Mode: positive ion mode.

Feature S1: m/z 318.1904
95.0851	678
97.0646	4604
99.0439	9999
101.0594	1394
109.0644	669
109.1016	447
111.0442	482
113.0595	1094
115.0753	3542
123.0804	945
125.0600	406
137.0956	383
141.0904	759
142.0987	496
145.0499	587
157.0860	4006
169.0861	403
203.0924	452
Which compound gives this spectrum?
Ion C15H28NO6+, likely [M+NH4]+ of C15H24O6; structure open. Observed at 62 s.
Fragment ions: 203.0924: C9H15O5+; 169.0861: C9H13O3+; 157.0860: C8H13O3+; 145.0499: C6H9O4+; 141.0904: C8H13O2+; 125.0600: C7H9O2+; 123.0804: C8H11O+; 115.0753: C6H11O2+; 113.0595: C6H9O2+; 111.0442: C6H7O2+; 109.1016: C8H13+; 109.0644: C7H9O+; 101.0594: C5H9O2+; 99.0439: C5H7O2+; 97.0646: C6H9O+; 95.0851: C7H11+

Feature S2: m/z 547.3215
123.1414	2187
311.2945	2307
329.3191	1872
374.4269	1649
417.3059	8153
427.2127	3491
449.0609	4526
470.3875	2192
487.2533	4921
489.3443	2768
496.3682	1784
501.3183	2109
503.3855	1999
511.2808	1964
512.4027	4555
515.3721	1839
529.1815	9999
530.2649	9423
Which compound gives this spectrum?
No annotation. Observed at 67 s.

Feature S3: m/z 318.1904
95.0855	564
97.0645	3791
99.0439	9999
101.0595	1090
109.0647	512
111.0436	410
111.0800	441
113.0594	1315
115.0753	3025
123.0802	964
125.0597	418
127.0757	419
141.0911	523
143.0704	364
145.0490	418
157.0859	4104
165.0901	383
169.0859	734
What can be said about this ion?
Ion C15H28NO6+, likely [M+NH4]+ of C15H24O6; structure open. Observed at 70 s.
Fragment ions: 169.0859: C9H13O3+; 157.0859: C8H13O3+; 145.0490: C6H9O4+; 141.0911: C8H13O2+; 127.0757: C7H11O2+; 125.0597: C7H9O2+; 123.0802: C8H11O+; 115.0753: C6H11O2+; 113.0594: C6H9O2+; 111.0800: C7H11O+; 111.0436: C6H7O2+; 109.0647: C7H9O+; 101.0595: C5H9O2+; 99.0439: C5H7O2+; 97.0645: C6H9O+; 95.0855: C7H11+

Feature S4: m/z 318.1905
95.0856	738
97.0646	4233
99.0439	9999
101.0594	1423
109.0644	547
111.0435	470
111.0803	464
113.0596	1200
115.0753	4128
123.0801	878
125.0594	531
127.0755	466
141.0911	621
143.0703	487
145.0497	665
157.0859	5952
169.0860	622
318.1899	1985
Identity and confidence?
The ion is C15H28NO6+. Observed at 83 s.
Fragment ions: 318.1899: C15H28NO6+ (precursor); 169.0860: C9H13O3+; 157.0859: C8H13O3+; 145.0497: C6H9O4+; 143.0703: C7H11O3+; 141.0911: C8H13O2+; 127.0755: C7H11O2+; 125.0594: C7H9O2+; 123.0801: C8H11O+; 115.0753: C6H11O2+; 113.0596: C6H9O2+; 111.0803: C7H11O+; 111.0435: C6H7O2+; 109.0644: C7H9O+; 101.0594: C5H9O2+; 99.0439: C5H7O2+; 97.0646: C6H9O+; 95.0856: C7H11+

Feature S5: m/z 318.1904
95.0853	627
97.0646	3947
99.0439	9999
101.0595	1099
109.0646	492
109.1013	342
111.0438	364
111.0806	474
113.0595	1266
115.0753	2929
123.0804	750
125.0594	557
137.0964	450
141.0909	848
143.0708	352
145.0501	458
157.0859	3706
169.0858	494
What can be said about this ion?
The ion is C15H28NO6+. Observed at 116 s.
Fragment ions: 169.0858: C9H13O3+; 157.0859: C8H13O3+; 145.0501: C6H9O4+; 141.0909: C8H13O2+; 137.0964: C9H13O+; 125.0594: C7H9O2+; 123.0804: C8H11O+; 115.0753: C6H11O2+; 113.0595: C6H9O2+; 111.0806: C7H11O+; 109.0646: C7H9O+; 101.0595: C5H9O2+; 99.0439: C5H7O2+; 97.0646: C6H9O+; 95.0853: C7H11+

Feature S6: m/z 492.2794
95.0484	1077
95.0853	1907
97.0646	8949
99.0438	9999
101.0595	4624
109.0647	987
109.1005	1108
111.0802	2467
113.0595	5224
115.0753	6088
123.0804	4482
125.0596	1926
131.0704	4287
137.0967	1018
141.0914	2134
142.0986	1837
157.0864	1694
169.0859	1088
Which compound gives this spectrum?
The ion is C23H42NO10+. Observed at 127 s.
Fragment ions: 169.0859: C9H13O3+; 157.0864: C8H13O3+; 141.0914: C8H13O2+; 137.0967: C9H13O+; 131.0704: C6H11O3+; 125.0596: C7H9O2+; 123.0804: C8H11O+; 115.0753: C6H11O2+; 113.0595: C6H9O2+; 111.0802: C7H11O+; 109.1005: C8H13+; 109.0647: C7H9O+; 101.0595: C5H9O2+; 99.0438: C5H7O2+; 97.0646: C6H9O+; 95.0853: C7H11+; 95.0484: C6H7O+

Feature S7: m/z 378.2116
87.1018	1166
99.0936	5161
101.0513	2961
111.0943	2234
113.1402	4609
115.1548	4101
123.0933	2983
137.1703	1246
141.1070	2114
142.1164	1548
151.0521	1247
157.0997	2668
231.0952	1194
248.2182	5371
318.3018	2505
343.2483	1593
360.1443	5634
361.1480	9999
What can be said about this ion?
No confident match or formula. Observed at 131 s.

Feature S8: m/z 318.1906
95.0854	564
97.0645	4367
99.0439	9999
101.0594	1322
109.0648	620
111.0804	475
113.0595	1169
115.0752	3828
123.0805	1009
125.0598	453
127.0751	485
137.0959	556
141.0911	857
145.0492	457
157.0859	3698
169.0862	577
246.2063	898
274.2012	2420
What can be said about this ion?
The ion is C15H28NO6+. Observed at 144 s.
Fragment ions: 274.2012: C14H28NO4+; 246.2063: C13H28NO3+; 169.0862: C9H13O3+; 157.0859: C8H13O3+; 145.0492: C6H9O4+; 141.0911: C8H13O2+; 137.0959: C9H13O+; 127.0751: C7H11O2+; 125.0598: C7H9O2+; 123.0805: C8H11O+; 115.0752: C6H11O2+; 113.0595: C6H9O2+; 111.0804: C7H11O+; 109.0648: C7H9O+; 101.0594: C5H9O2+; 99.0439: C5H7O2+; 97.0645: C6H9O+; 95.0854: C7H11+

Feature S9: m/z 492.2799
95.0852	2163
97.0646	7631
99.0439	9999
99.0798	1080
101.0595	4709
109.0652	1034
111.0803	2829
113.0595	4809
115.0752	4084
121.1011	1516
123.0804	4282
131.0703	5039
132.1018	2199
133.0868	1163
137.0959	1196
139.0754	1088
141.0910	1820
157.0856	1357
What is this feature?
The ion is C23H42NO10+. Observed at 146 s.
Fragment ions: 157.0856: C8H13O3+; 141.0910: C8H13O2+; 139.0754: C8H11O2+; 137.0959: C9H13O+; 133.0868: C6H13O3+; 131.0703: C6H11O3+; 123.0804: C8H11O+; 121.1011: C9H13+; 115.0752: C6H11O2+; 113.0595: C6H9O2+; 111.0803: C7H11O+; 109.0652: C7H9O+; 101.0595: C5H9O2+; 99.0798: C6H11O+; 99.0439: C5H7O2+; 97.0646: C6H9O+; 95.0852: C7H11+

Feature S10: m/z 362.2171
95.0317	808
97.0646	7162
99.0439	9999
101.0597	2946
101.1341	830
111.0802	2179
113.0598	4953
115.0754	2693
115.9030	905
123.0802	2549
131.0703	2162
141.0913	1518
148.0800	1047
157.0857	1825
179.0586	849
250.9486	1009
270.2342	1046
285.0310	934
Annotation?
The ion is C17H32NO7+. Observed at 152 s.
Possible structures for C17H28O7 [M+NH4]+ (probability): [6-oxo-6-(2-prop-2-enoyloxyethoxy)hexyl] 6-hydroxyhexanoate, C=CC(=O)OCCOC(=O)CCCCCOC(=O)CCCCCO (0.11); C=CC(=O)OCCCOC(C1COC(C)(C)O1)C1COC(C)(C)O1 (0.04); other (0.85)
Fragment ions: 157.0857: C8H13O3+; 141.0913: C8H13O2+; 131.0703: C6H11O3+; 123.0802: C8H11O+; 115.0754: C6H11O2+; 113.0598: C6H9O2+; 111.0802: C7H11O+; 101.0597: C5H9O2+; 99.0439: C5H7O2+; 97.0646: C6H9O+

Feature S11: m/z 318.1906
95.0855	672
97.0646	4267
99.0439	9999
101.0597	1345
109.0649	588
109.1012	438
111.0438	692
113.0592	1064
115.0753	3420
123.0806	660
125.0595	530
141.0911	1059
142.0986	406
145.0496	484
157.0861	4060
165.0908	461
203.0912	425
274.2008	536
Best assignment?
Ion C15H28NO6+, likely [M+NH4]+ of C15H24O6; structure open. Observed at 154 s.
Fragment ions: 274.2008: C14H28NO4+; 203.0912: C9H15O5+; 165.0908: C10H13O2+; 157.0861: C8H13O3+; 145.0496: C6H9O4+; 141.0911: C8H13O2+; 125.0595: C7H9O2+; 123.0806: C8H11O+; 115.0753: C6H11O2+; 113.0592: C6H9O2+; 111.0438: C6H7O2+; 109.1012: C8H13+; 109.0649: C7H9O+; 101.0597: C5H9O2+; 99.0439: C5H7O2+; 97.0646: C6H9O+; 95.0855: C7H11+

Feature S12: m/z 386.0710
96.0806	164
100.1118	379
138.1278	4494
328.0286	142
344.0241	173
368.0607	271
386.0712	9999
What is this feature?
Formula only (level 4): ion C15H16NO11+; adduct uncertain. Observed at 167 s.
Fragment ions: 386.0712: C15H16NO11+ (precursor); 368.0607: C15H14NO10+

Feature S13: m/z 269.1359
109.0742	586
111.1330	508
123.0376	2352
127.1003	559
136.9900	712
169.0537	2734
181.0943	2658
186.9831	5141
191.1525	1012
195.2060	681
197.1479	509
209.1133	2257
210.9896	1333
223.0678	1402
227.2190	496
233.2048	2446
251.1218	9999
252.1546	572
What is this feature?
No annotation. Observed at 171 s.

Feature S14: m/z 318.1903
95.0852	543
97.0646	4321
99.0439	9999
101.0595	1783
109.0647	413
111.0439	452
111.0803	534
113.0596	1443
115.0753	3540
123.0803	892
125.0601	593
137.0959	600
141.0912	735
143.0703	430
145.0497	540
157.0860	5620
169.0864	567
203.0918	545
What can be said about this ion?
The ion is C15H28NO6+. Observed at 181 s.
Fragment ions: 203.0918: C9H15O5+; 169.0864: C9H13O3+; 157.0860: C8H13O3+; 145.0497: C6H9O4+; 143.0703: C7H11O3+; 141.0912: C8H13O2+; 137.0959: C9H13O+; 125.0601: C7H9O2+; 123.0803: C8H11O+; 115.0753: C6H11O2+; 113.0596: C6H9O2+; 111.0803: C7H11O+; 111.0439: C6H7O2+; 109.0647: C7H9O+; 101.0595: C5H9O2+; 99.0439: C5H7O2+; 97.0646: C6H9O+; 95.0852: C7H11+

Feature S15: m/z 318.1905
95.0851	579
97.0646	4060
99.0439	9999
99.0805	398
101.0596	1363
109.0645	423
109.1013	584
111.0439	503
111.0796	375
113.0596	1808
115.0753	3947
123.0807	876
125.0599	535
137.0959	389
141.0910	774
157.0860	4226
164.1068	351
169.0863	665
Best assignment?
The ion is C15H28NO6+. Observed at 204 s.
Fragment ions: 169.0863: C9H13O3+; 157.0860: C8H13O3+; 141.0910: C8H13O2+; 125.0599: C7H9O2+; 123.0807: C8H11O+; 115.0753: C6H11O2+; 113.0596: C6H9O2+; 111.0439: C6H7O2+; 109.1013: C8H13+; 109.0645: C7H9O+; 101.0596: C5H9O2+; 99.0439: C5H7O2+; 97.0646: C6H9O+; 95.0851: C7H11+

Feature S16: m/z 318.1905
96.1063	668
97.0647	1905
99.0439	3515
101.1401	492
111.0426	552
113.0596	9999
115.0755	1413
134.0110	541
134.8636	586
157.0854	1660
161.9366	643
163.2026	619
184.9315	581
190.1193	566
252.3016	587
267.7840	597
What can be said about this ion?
The ion is C15H28NO6+. Observed at 227 s.
Fragment ions: 157.0854: C8H13O3+; 115.0755: C6H11O2+; 113.0596: C6H9O2+; 99.0439: C5H7O2+; 97.0647: C6H9O+

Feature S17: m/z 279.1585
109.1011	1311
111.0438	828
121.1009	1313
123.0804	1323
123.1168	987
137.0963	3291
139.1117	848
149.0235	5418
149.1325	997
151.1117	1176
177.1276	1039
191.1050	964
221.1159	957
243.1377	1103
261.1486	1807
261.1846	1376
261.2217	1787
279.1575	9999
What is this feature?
The ion is C16H23O4+. Observed at 227 s.
Fragment ions: 279.1575: C16H23O4+ (precursor); 261.1486: C16H21O3+; 243.1377: C16H19O2+; 177.1276: C12H17O+; 151.1117: C10H15O+; 149.1325: C11H17+; 149.0235: C8H5O3+; 139.1117: C9H15O+; 137.0963: C9H13O+; 123.1168: C9H15+; 123.0804: C8H11O+; 121.1009: C9H13+; 111.0438: C6H7O2+; 109.1011: C8H13+

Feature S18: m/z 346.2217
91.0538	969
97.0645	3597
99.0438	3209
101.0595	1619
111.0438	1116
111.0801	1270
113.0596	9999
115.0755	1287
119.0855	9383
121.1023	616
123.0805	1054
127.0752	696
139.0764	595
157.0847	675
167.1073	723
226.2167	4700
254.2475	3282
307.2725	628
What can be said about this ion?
The ion is C17H32NO6+. Observed at 232 s.
Fragment ions: 226.2167: C14H28NO+; 167.1073: C10H15O2+; 127.0752: C7H11O2+; 123.0805: C8H11O+; 119.0855: C9H11+; 115.0755: C6H11O2+; 113.0596: C6H9O2+; 111.0801: C7H11O+; 111.0438: C6H7O2+; 101.0595: C5H9O2+; 99.0438: C5H7O2+; 97.0645: C6H9O+; 91.0538: C7H7+

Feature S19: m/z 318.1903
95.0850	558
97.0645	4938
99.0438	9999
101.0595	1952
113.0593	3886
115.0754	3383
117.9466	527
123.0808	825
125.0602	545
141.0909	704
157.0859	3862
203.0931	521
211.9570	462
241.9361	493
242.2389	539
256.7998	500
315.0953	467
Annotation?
Ion C15H28NO6+, likely [M+NH4]+ of C15H24O6; structure open. Observed at 237 s.
Fragment ions: 157.0859: C8H13O3+; 141.0909: C8H13O2+; 125.0602: C7H9O2+; 123.0808: C8H11O+; 115.0754: C6H11O2+; 113.0593: C6H9O2+; 101.0595: C5H9O2+; 99.0438: C5H7O2+; 97.0645: C6H9O+; 95.0850: C7H11+

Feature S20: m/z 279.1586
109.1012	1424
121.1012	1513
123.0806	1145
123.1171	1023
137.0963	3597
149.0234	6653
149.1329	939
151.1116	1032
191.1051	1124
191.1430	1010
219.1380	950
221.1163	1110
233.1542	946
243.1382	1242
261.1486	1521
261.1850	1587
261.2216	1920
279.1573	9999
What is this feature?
The ion is C16H23O4+. Class: Benzene and substituted derivatives. Observed at 238 s.
Fragment ions: 279.1573: C16H23O4+ (precursor); 261.1486: C16H21O3+; 243.1382: C16H19O2+; 233.1542: C15H21O2+; 221.1163: C13H17O3+; 219.1380: C14H19O2+; 191.1430: C13H19O+; 151.1116: C10H15O+; 149.1329: C11H17+; 149.0234: C8H5O3+; 137.0963: C9H13O+; 123.1171: C9H15+; 123.0806: C8H11O+; 121.1012: C9H13+; 109.1012: C8H13+

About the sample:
Species: Homo sapiens
Mass spectrometer: LTQ Orbitrap Velos
Preparation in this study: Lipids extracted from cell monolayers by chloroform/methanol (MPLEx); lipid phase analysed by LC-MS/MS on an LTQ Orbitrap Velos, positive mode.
Extract: chloroform/methanol lipid phase (MPLEx)
Material: hepatocarcinoma cell line cells
Time: 48 h
Treatment: mock infection (no virus)
Method: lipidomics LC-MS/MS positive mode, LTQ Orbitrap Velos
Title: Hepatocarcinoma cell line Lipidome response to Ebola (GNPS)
